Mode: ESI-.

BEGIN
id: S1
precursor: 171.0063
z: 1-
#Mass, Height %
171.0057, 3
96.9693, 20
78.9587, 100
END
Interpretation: Ion formula C3H8O6P-; adduct and structure open. It comes off at 6.4 min. Collision energy 35.
Fragment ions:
171.0057 precursor
96.9693 H2O4P-
78.9587 O3P-

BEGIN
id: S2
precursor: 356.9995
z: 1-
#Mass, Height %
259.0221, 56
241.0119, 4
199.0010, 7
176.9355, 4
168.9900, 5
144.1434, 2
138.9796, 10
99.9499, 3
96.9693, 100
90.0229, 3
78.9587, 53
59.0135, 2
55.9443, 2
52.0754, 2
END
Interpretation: Ion formula C6H15O13P2-; adduct and structure open. It comes off at 6.4 min. Collision energy 35.
Fragment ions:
259.0221 C6H12O9P-
199.0010 C4H8O7P-
168.9900 C3H6O6P-
138.9796 C2H4O5P-
96.9693 H2O4P-
78.9587 O3P-

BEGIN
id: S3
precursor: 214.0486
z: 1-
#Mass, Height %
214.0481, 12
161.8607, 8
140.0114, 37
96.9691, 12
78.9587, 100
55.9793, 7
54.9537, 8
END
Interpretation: Ion formula C5H13NO6P-; adduct and structure open. It comes off at 6.5 min. Collision energy 35.
Fragment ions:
214.0481 precursor
140.0114 C2H7NO4P-
96.9691 H2O4P-
78.9587 O3P-

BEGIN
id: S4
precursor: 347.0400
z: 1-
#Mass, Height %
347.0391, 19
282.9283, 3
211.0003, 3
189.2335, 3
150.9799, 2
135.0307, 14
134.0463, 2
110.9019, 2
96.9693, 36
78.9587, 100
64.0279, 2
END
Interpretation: [M-H]- of Inosine-5'-monophosphate (C10H13N4O8P); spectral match. O=c1[nH]cnc2c1ncn2C1OC(COP(=O)(O)O)C(O)C1O. It comes off at 6.3 min. Collision energy 35.
Fragment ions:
347.0391 precursor
211.0003 C5H8O7P- (piece *C1OC(COP(=O)(O)O)C(O)C1O)
150.9799 C3H4O5P-
135.0307 C5H3N4O- (piece *n1cnc2c(=O)[nH]cnc21)
96.9693 H2O4P- dihydrogen phosphate
78.9587 O3P- metaphosphate

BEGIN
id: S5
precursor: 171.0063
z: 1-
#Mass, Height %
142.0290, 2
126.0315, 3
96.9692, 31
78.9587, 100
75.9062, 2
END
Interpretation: Ion formula C3H8O6P-; adduct and structure open. It comes off at 6.5 min. Collision energy 35.
Fragment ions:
96.9692 H2O4P-
78.9587 O3P-

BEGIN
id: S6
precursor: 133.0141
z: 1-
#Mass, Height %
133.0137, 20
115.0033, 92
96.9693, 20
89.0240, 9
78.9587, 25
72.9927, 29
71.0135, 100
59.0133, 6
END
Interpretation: Ion formula C4H5O5-; adduct and structure open. It comes off at 6.3 min. Collision energy 35.
Fragment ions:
133.0137 precursor
115.0033 C4H3O4-
89.0240 C3H5O3-
72.9927 C2HO3-
71.0135 C3H3O2-
59.0133 C2H3O2-

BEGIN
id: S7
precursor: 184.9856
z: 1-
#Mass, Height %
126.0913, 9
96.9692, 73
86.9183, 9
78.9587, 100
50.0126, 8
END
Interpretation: Ion formula C3H6O7P-; adduct and structure open. It comes off at 6.5 min. Collision energy 35.
Fragment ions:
96.9692 H2O4P-
78.9587 O3P-

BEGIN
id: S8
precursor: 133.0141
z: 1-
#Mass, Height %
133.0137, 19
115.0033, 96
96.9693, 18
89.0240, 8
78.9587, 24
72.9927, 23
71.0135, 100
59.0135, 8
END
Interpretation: Ion formula C4H5O5-; adduct and structure open. It comes off at 6.5 min. Collision energy 35.
Fragment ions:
133.0137 precursor
115.0033 C4H3O4-
89.0240 C3H5O3-
72.9927 C2HO3-
71.0135 C3H3O2-
59.0135 C2H3O2-

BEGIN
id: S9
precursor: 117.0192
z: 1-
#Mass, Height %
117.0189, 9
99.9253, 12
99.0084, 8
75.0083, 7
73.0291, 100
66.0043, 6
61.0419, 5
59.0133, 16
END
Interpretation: Ion formula C4H5O4-; adduct and structure open. Possibly formed in the source. It comes off at 6.3 min. Collision energy 35.
Fragment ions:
117.0189 precursor
99.0084 C4H3O3-
75.0083 C2H3O3-
73.0291 C3H5O2-
59.0133 C2H3O2-

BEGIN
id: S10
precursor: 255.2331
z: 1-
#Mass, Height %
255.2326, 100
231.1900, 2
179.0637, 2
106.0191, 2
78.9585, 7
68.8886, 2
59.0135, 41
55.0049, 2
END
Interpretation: Ion formula C16H31O2-; adduct and structure open. It comes off at 6.4 min. Collision energy 35.
Fragment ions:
255.2326 precursor
59.0135 C2H3O2-

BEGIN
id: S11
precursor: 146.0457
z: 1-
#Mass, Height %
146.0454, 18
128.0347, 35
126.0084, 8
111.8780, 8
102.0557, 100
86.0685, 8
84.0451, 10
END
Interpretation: C5H9NO4, seen as [M-H]-; assigned to glutamic acid, NC(CCC(=O)O)C(=O)O. Class: Carboxylic acids and derivatives. It comes off at 6.4 min. Collision energy 35.
Fragment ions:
146.0454 precursor
128.0347 C5H6NO3-
102.0557 C4H8NO2-
84.0451 C4H6NO-
Candidates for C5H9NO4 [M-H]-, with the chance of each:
glutamic acid, NC(CCC(=O)O)C(=O)O: 0.94
something else: 0.06

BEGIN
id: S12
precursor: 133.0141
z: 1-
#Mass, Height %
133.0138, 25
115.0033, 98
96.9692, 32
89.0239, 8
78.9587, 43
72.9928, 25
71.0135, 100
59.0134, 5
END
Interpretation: Ion formula C4H5O5-; adduct and structure open. It comes off at 6.4 min. Collision energy 35.
Fragment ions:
133.0138 precursor
115.0033 C4H3O4-
89.0239 C3H5O3-
72.9928 C2HO3-
71.0135 C3H3O2-
59.0134 C2H3O2-

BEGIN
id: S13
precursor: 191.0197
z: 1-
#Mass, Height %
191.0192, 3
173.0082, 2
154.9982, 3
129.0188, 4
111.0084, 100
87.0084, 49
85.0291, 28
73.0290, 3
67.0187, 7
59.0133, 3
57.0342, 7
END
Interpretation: Citric acid, C6H8O7, [M-H]-, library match (level 2). SMILES O=C(O)CC(O)(CC(=O)O)C(=O)O. It comes off at 6.5 min. Collision energy 35.
Fragment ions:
191.0192 precursor
129.0188 C5H5O4-
111.0084 C5H3O3-
87.0084 C3H3O3-
85.0291 C4H5O2-
67.0187 C4H3O-
59.0133 C2H3O2- acetate or sugar cross-ring ion
57.0342 C3H5O-

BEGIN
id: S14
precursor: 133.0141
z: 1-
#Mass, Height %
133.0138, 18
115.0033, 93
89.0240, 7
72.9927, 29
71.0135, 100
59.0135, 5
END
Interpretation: Ion formula C4H5O5-; adduct and structure open. Class: Hydroxy acids and derivatives. It comes off at 6.3 min. Collision energy 35.
Fragment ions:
133.0138 precursor
115.0033 C4H3O4-
89.0240 C3H5O3-
72.9927 C2HO3-
71.0135 C3H3O2-
59.0135 C2H3O2-

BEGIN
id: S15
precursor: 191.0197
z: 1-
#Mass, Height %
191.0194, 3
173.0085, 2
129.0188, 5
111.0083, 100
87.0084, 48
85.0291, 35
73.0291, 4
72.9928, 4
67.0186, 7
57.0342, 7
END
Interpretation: Level 2: Citric acid | C6H8O7 | [M-H]- | O=C(O)CC(O)(CC(=O)O)C(=O)O. It comes off at 6.3 min. Collision energy 35.
Fragment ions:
191.0194 precursor
129.0188 C5H5O4-
111.0083 C5H3O3-
87.0084 C3H3O3-
85.0291 C4H5O2-
67.0186 C4H3O-
57.0342 C3H5O-

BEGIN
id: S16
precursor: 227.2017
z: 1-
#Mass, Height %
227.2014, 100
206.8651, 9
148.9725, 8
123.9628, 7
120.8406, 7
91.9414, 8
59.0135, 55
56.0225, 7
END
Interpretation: C14H27O2-; most likely C14H28O2 as [M-H]-. No structure assigned. It comes off at 6.5 min. Collision energy 35.
Fragment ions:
227.2014 precursor
59.0135 C2H3O2-
Candidates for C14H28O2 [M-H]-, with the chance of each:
Dodecyl acetate, CCCCCCCCCCCCOC(C)=O: 0.13
something else: 0.87

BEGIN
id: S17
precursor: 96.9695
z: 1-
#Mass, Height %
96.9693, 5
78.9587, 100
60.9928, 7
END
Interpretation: Ion formula H2O4P-; adduct and structure open. Possibly formed in the source. It comes off at 6.3 min. Collision energy 35.
Fragment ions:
96.9693 precursor
78.9587 O3P-

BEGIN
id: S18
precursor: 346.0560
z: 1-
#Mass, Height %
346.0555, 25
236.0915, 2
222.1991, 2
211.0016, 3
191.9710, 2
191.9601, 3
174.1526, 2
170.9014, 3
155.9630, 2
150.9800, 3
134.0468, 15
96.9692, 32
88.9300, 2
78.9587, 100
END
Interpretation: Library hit: adenosine 5'-monophosphate; C10H14N5O7P; [M-H]-; Nc1ncnc2c1ncn2C1OC(COP(=O)(O)O)C(O)C1O. Could also be 3'-AMP (Nc1ncnc2c1ncn2C1OC(CO)C(OP(=O)(O)O)C1O). It comes off at 6.4 min. Collision energy 35.
Fragment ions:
346.0555 precursor
211.0016 C6H4N4O3P-
134.0468 C5H4N5-
96.9692 H2O4P-
78.9587 O3P-

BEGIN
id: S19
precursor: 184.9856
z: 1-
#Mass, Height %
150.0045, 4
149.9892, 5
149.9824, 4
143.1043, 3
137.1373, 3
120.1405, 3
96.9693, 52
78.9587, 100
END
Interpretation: Ion formula C3H6O7P-; adduct and structure open. It comes off at 6.3 min. Collision energy 35.
Fragment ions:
96.9693 H2O4P-
78.9587 O3P-

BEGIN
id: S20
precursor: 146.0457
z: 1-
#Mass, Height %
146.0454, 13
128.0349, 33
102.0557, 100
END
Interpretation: C5H9NO4, seen as [M-H]-; assigned to glutamic acid, NC(CCC(=O)O)C(=O)O. Class: Carboxylic acids and derivatives. It comes off at 6.3 min. Collision energy 35.
Fragment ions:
146.0454 precursor
128.0349 C5H6NO3-
102.0557 C4H8NO2-
Candidates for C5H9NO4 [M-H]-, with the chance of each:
glutamic acid, NC(CCC(=O)O)C(=O)O: 0.94
something else: 0.06

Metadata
Organism: Vibrio cholerae
Mass spectrometer: Thermo Fusion Orbitrap
Study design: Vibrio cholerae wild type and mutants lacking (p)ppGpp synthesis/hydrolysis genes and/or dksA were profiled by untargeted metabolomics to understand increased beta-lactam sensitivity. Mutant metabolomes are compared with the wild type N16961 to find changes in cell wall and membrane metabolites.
Method: hilic neg
Material: bacterial cells
Strain: N16961 background
Sample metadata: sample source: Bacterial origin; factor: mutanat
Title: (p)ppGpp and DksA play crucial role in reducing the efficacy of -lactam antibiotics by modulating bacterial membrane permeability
